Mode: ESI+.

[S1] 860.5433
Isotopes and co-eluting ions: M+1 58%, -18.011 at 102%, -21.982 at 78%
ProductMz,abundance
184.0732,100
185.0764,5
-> Not annotated. Elutes at 4.7 min. Collision energy 30.

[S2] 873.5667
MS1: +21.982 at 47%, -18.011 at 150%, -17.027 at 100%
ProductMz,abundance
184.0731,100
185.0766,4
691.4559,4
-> No annotation. Elutes at 4.5 min. Collision energy 30.

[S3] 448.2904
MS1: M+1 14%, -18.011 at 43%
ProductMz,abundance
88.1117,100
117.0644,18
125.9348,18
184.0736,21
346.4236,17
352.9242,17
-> No annotation. Elutes at 4.6 min. Collision energy 30.

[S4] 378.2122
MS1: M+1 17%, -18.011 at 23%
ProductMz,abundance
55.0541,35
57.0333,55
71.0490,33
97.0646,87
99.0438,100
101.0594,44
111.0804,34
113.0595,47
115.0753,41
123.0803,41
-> Ion formula C17H32NO8+; adduct and structure open. Elutes at 4.5 min. Collision energy 30.
Annotated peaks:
- m/z 55.0541 C4H7+
- m/z 57.0333 C3H5O+
- m/z 71.0490 C4H7O+
- m/z 97.0646 C6H9O+
- m/z 99.0438 C5H7O2+
- m/z 101.0594 C5H9O2+
- m/z 111.0804 C7H11O+
- m/z 113.0595 C6H9O2+
- m/z 115.0753 C6H11O2+
- m/z 123.0803 C8H11O+

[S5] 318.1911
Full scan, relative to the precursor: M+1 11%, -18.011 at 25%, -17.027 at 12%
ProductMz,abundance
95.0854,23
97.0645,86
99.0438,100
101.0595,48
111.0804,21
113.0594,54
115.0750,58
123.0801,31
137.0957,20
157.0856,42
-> Ion formula C15H28NO6+; adduct and structure open. Elutes at 4.5 min. Collision energy 30.
Annotated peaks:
- m/z 95.0854 C7H11+
- m/z 97.0645 C6H9O+
- m/z 99.0438 C5H7O2+
- m/z 101.0595 C5H9O2+
- m/z 111.0804 C7H11O+
- m/z 113.0594 C6H9O2+
- m/z 115.0750 C6H11O2+
- m/z 123.0801 C8H11O+
- m/z 137.0957 C9H13O+
- m/z 157.0856 C8H13O3+

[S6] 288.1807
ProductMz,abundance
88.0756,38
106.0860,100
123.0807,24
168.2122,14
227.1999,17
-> Ion formula C14H26NO5+; adduct and structure open. Elutes at 4.6 min. Collision energy 30.
Chance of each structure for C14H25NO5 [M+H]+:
- O=C(O)CC1(CC(=O)N(CCO)CCO)CCCCC1: 0.16
- something else: 0.84
Annotated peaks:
- m/z 88.0756 C4H10NO+
- m/z 106.0860 C4H12NO2+
- m/z 123.0807 C8H11O+

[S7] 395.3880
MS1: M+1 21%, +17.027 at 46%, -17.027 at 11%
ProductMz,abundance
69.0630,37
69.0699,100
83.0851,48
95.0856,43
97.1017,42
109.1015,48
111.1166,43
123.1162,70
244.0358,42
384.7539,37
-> Ion formula C26H51O2+; adduct and structure open. Elutes at 4.5 min. Collision energy 30.
Annotated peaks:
- m/z 69.0699 C5H9+
- m/z 83.0851 C6H11+
- m/z 95.0856 C7H11+
- m/z 97.1017 C7H13+
- m/z 109.1015 C8H13+
- m/z 111.1166 C8H15+
- m/z 123.1162 C9H15+

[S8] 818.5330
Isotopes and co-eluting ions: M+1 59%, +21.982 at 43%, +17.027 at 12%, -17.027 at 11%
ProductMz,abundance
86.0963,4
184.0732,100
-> [M+H]+ of PC 38:8;O, C46H76NO9P. Elutes at 4.5 min. Collision energy 30.
Annotated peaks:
- m/z 184.0732 C5H15NO4P+

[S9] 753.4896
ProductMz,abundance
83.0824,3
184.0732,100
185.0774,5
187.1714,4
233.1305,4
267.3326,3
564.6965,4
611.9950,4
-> Unknown. Elutes at 4.5 min. Collision energy 30.

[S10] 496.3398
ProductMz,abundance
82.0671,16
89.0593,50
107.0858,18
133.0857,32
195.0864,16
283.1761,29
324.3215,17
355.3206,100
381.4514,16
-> Ion formula C24H51NO7P+; adduct and structure open. Class: Glycerophospholipids. Elutes at 4.5 min. Collision energy 30.
Annotated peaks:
- m/z 107.0858 C8H11+
- m/z 355.3206 C22H43O3+

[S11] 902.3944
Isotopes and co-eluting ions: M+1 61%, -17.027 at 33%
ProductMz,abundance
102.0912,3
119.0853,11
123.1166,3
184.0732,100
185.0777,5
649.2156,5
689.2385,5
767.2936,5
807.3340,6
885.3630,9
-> Unassigned. Elutes at 4.6 min. Collision energy 30.

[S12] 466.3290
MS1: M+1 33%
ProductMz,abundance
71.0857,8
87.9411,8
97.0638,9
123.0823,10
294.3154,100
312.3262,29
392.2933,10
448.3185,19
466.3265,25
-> Likely formula C23H48NO6P ([M+H]+, ion C23H49NO6P+). Class: Glycerophospholipids. Elutes at 4.6 min. Collision energy 30.
Annotated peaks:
- m/z 71.0857 C5H11+
- m/z 97.0638 C6H9O+
- m/z 294.3154 C20H40N+
- m/z 312.3262 C20H42NO+
- m/z 448.3185 C23H47NO5P+
- m/z 466.3265 C23H49NO6P+ (precursor)

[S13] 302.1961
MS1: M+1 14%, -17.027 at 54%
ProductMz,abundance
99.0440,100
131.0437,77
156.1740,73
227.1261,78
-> Ion formula C15H28NO5+; adduct and structure open. Elutes at 4.5 min. Collision energy 30.
Annotated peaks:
- m/z 99.0440 C5H7O2+
- m/z 156.1740 C10H22N+

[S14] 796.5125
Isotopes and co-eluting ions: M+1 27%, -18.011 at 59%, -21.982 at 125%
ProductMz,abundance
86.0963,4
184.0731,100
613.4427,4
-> Ion formula C43H75NO10P+; adduct and structure open. Class: Glycerophospholipids. Elutes at 4.6 min. Collision energy 30.
Chance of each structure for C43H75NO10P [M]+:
- CCCc1cc(C)c(CCCCCCCCC(=O)OCC(COP(=O)(O)OCC[N+](C)(C)C)OC(=O)CCCCCCCCc2oc(CCC)c(C)c2C)o1 (in silico): 0.06
- CCCc1cc(C)c(CCCCCCCCC(=O)OC(COC(=O)CCCCCCCCc2oc(CCC)c(C)c2C)COP(=O)(O)OCC[N+](C)(C)C)o1 (in silico): 0.05
- something else: 0.89
Annotated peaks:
- m/z 184.0731 C5H15NO4P+
- m/z 613.4427 C31H66O9P+

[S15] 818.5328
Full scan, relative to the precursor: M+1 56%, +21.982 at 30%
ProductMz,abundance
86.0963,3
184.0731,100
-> [M+H]+ of PC 38:8;O, C46H76NO9P. Elutes at 4.6 min. Collision energy 30.
Annotated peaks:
- m/z 184.0731 C5H15NO4P+

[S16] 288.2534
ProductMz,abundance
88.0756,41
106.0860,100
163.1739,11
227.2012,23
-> [M+H]+ of C16H33NO3: Lauryl diethanolamide, CCCCCCCCCCCC(=O)N(CCO)CCO, or an isomer much like it. Class: Fatty Acyls. Elutes at 4.5 min. Collision energy 30.
Chance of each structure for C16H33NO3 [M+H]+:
- Lauryl diethanolamide, CCCCCCCCCCCC(=O)N(CCO)CCO: 0.16
- something else: 0.84
Annotated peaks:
- m/z 88.0756 C4H10NO+
- m/z 106.0860 C4H12NO2+

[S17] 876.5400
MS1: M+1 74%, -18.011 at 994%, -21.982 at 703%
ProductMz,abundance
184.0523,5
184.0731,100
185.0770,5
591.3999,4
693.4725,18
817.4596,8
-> Unknown. Elutes at 4.6 min. Collision energy 30.

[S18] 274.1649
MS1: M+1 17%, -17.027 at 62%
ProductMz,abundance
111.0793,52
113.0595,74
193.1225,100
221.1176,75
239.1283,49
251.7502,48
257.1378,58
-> Likely formula C13H20O5 ([M+NH4]+, ion C13H24NO5+). Elutes at 4.6 min. Collision energy 30.
Annotated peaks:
- m/z 111.0793 C7H11O+
- m/z 113.0595 C6H9O2+
- m/z 193.1225 C12H17O2+
- m/z 221.1176 C13H17O3+
- m/z 257.1378 C13H21O5+

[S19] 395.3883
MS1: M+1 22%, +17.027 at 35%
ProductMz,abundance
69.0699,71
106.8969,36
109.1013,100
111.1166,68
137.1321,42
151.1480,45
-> Ion formula C26H51O2+; adduct and structure open. Elutes at 4.6 min. Collision energy 30.
Annotated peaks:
- m/z 69.0699 C5H9+
- m/z 109.1013 C8H13+
- m/z 111.1166 C8H15+
- m/z 137.1321 C10H17+
- m/z 151.1480 C11H19+

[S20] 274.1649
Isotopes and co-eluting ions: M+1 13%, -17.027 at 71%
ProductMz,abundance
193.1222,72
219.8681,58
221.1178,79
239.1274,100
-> Ion formula C13H24NO5+; adduct and structure open. Elutes at 4.5 min. Collision energy 30.
Annotated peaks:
- m/z 193.1222 C12H17O2+
- m/z 239.1274 C13H19O4+

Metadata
Sample origin: Caenorhabditis elegans
Mass spectrometer: Thermo Orbitrap ID-X Tribrid
Material: whole worms (day 1 adults)
Medium: NGM plates with OP50, 51 mM NaCl
Method: positive mode lipidomics, C18
Time: day 1 adult
Genotype: wild type
Run details: sample source: C.Elegans tissue
Data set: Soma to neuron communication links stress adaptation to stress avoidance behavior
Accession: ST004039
